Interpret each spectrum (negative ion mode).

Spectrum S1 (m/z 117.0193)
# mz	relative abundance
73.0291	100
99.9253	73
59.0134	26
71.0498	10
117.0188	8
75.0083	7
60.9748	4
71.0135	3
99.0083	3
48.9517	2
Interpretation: Ion formula C4H5O4-; adduct and structure open. Eluted at 534 s. Energy setting: 35.
Assigned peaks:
- 59.0134: C2H3O2-
- 73.0291: C3H5O2-
- 75.0083: C2H3O3-
- 117.0188: C4H5O4- (precursor)

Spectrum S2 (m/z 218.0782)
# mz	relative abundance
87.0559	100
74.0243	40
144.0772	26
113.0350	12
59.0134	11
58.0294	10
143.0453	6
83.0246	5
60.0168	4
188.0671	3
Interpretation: Ion formula C7H12N3O5-; adduct and structure open. Likely class: Carboxylic acids and derivatives. Eluted at 534 s. Energy setting: 35.
Assigned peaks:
- 58.0294: C2H4NO-
- 59.0134: C2H3O2-
- 74.0243: C2H4NO2-
- 83.0246: C3H3N2O-
- 87.0559: C3H7N2O-
- 113.0350: C4H5N2O2-
- 143.0453: C5H7N2O3-
- 144.0772: C5H10N3O2-

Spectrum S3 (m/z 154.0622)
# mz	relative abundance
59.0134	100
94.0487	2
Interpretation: Ion formula C6H8N3O2-; adduct and structure open. Eluted at 535 s. Energy setting: 35.
Assigned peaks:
- 59.0134: C2H3O2-

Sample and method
Species: Homo sapiens
MS platform: Thermo Orbitrap Fusion Lumos Tribrid
Treatment: CD19 CAR T cell therapy
Method: HILIC negative
Material: bone marrow serum
Time: day 28 after CAR T infusion
Clinical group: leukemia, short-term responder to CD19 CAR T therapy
Sample: sample source: Bone marrow serum
Dataset: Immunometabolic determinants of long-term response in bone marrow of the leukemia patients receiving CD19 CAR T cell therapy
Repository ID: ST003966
